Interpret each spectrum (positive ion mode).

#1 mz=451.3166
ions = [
    (81.0699, 38, "C6H9+"),
    (89.0599, 33),
    (93.0697, 31, "C7H9+"),
    (95.0855, 51, "C7H11+"),
    (107.0856, 34, "C8H11+"),
    (109.1014, 25, "C8H13+"),
    (111.0804, 22, "C7H11O+"),
    (119.0857, 32, "C9H11+"),
    (121.0646, 27, "C8H9O+"),
    (121.1011, 24, "C9H13+"),
    (133.1011, 24, "C10H13+"),
    (135.1164, 22, "C10H15+"),
    (213.1853, 29, "C13H25O2+"),
    (451.3141, 100, "precursor")
]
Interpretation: Best formula C25H42N2O5 as [M+H]+; not identified further. Retention 5.9 min.

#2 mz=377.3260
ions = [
    (83.0856, 8, "C6H11+"),
    (85.1012, 87, "C6H13+"),
    (87.0441, 14, "C4H7O2+"),
    (87.0806, 4, "C5H11O+"),
    (89.0597, 100),
    (97.1012, 13, "C7H13+"),
    (99.1168, 8, "C7H15+"),
    (103.0753, 7, "C5H11O2+"),
    (111.1168, 9, "C8H15+"),
    (113.1325, 5, "C8H17+"),
    (117.0909, 8, "C6H13O2+"),
    (133.0858, 27),
    (169.1950, 5, "C12H25+"),
    (377.3262, 4, "precursor")
]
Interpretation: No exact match. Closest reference: Laureth-5, CCCCCCCCCCCCOCCOCCOCCOCCOCCO ([M+H]+ 407.3367), shifted by -30.0106 (-CH2O). Likely C21H44O5, observed as [M+H]+. The formula is firmer than the structure. Retention 6.9 min.

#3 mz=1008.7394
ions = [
    (83.0856, 4),
    (85.1012, 32, "C6H13+"),
    (87.0441, 24, "C4H7O2+"),
    (89.0597, 100, "C4H9O2+"),
    (97.1012, 8, "C7H13+"),
    (99.1168, 4, "C7H15+"),
    (111.1168, 4),
    (113.0597, 4),
    (117.0909, 25, "C6H13O2+"),
    (129.0909, 3),
    (133.0858, 24, "C6H13O3+"),
    (161.1171, 3),
    (177.1119, 8, "C8H17O4+"),
    (257.2478, 6, "C16H33O2+")
]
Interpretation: Likely formula C50H102O18 ([M+NH4]+, ion C50H106NO18+). Confidence 0.91. Retention 7.2 min.
Structure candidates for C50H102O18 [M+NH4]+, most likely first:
  CCCCCCCCCCCCCCCCOCCOCCOCCOCCOCCOCCOCCOCCOCCOCCOCCOCCOCCOCCOCCOCCOCCO 0.53
  something else 0.47

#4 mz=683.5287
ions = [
    (83.0855, 3),
    (85.1013, 46, "C6H13+"),
    (87.0441, 14, "C4H7O2+"),
    (87.0806, 4),
    (89.0597, 100, "C4H9O2+"),
    (97.1012, 6, "C7H13+"),
    (99.1168, 5, "C7H15+"),
    (111.1167, 4, "C8H15+"),
    (113.1322, 3),
    (117.0909, 17, "C6H13O2+"),
    (131.1069, 4, "C7H15O2+"),
    (133.0860, 11, "C6H13O3+"),
    (177.1122, 7, "C8H17O4+"),
    (257.2465, 7, "C16H33O2+")
]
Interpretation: Ion formula C36H75O11+; adduct and structure open. Likely class: Organooxygen compounds. Confidence 0.96. Retention 7.5 min.

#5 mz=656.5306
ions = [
    (83.0856, 12, "C6H11+"),
    (85.1012, 53, "C6H13+"),
    (87.0440, 15, "C4H7O2+"),
    (89.0597, 100),
    (97.1011, 13, "C7H13+"),
    (99.1168, 5, "C7H15+"),
    (111.1167, 8, "C8H15+"),
    (117.0909, 24, "C6H13O2+"),
    (131.1066, 4),
    (133.0858, 22),
    (177.1120, 10),
    (285.2786, 9),
    (301.2732, 4, "C18H37O3+"),
    (329.3047, 8)
]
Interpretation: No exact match. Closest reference: Polidocanol, CCCCCCCCCCCCOCCOCCOCCOCCOCCOCCOCCOCCOCCO ([M+NH4]+ 600.4681), shifted by +56.0626 (+C4H8). That gives C34H70O10 ([M+NH4]+). The formula is firmer than the structure. Retention 7.6 min.

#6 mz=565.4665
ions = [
    (83.0857, 4, "C6H11+"),
    (85.1012, 24, "C6H13+"),
    (87.0440, 11, "C4H7O2+"),
    (87.0803, 2),
    (89.0597, 100),
    (97.1009, 6, "C7H13+"),
    (99.1169, 3),
    (107.0700, 2),
    (111.1169, 3),
    (117.0909, 4),
    (131.1066, 13, "C7H15O2+"),
    (257.2472, 6, "C16H33O2+"),
    (315.2898, 5, "C19H39O3+"),
    (333.1891, 2)
]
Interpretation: Likely formula C31H64O8 ([M+H]+, ion C31H65O8+). Likely class: Organooxygen compounds. Confidence 0.99. Retention 7.9 min.
Structure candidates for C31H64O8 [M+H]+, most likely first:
  CCCCCCCCCCCCOCC(C)OCC(C)OCC(C)OCC(C)OCC(C)OCCOCCO 0.44
  something else 0.56

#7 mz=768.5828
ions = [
    (89.0599, 8, "C4H9O2+"),
    (111.0428, 4),
    (171.1380, 80, "C10H19O2+"),
    (199.1692, 13, "C12H23O2+"),
    (200.2576, 4),
    (226.8494, 4),
    (227.2006, 14, "C14H27O2+"),
    (231.0977, 5),
    (255.2318, 100, "C16H31O2+"),
    (386.2902, 4, "C21H40NO5+")
]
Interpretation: Likely formula C40H78O12 ([M+NH4]+, ion C40H82NO12+). Confidence 0.95. Retention 8.5 min.
Structure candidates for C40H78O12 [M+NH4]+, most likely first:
  CCCCCCCCCCCCCC(=O)OCCOCCOCCOCCOCCOCCOCCOCCOCCOC(=O)CCCCCCC (in silico) 0.22
  something else 0.78

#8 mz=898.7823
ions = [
    (79.0544, 15, "C6H7+"),
    (81.0701, 61, "C6H9+"),
    (83.0857, 16, "C6H11+"),
    (93.0699, 15, "C7H9+"),
    (95.0856, 49, "C7H11+"),
    (105.0700, 9, "C8H9+"),
    (107.0853, 15, "C8H11+"),
    (109.1013, 24, "C8H13+"),
    (121.1012, 16, "C9H13+"),
    (123.1167, 12, "C9H15+"),
    (135.1168, 14, "C10H15+"),
    (599.5035, 54, "C39H67O4+"),
    (601.5195, 100, "C39H69O4+"),
    (601.6127, 9)
]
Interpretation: Lipid: TG 54:5 (C57H100O6, [M+NH4]+). Retention 8.8 min.

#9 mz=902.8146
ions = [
    (81.0700, 55, "C6H9+"),
    (83.0856, 29, "C6H11+"),
    (85.1012, 12, "C6H13+"),
    (93.0698, 21, "C7H9+"),
    (95.0855, 56, "C7H11+"),
    (97.1013, 21, "C7H13+"),
    (107.0854, 11, "C8H11+"),
    (109.1012, 35, "C8H13+"),
    (121.1012, 26, "C9H13+"),
    (123.1169, 13, "C9H15+"),
    (135.1168, 20, "C10H15+"),
    (601.5180, 51, "C39H69O4+"),
    (603.5345, 100, "C39H71O4+"),
    (605.5506, 48, "C39H73O4+")
]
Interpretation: Lipid: TG 54:3 (C57H104O6, [M+NH4]+). Only the total of carbons and double bonds is known. Retention 9.2 min.

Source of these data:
Source given for the study: Homo sapiens
MS platform: Q Exactive
Setting: house
Material: surface swab
Extract: ethanol
Dataset: Homechem LCMS data
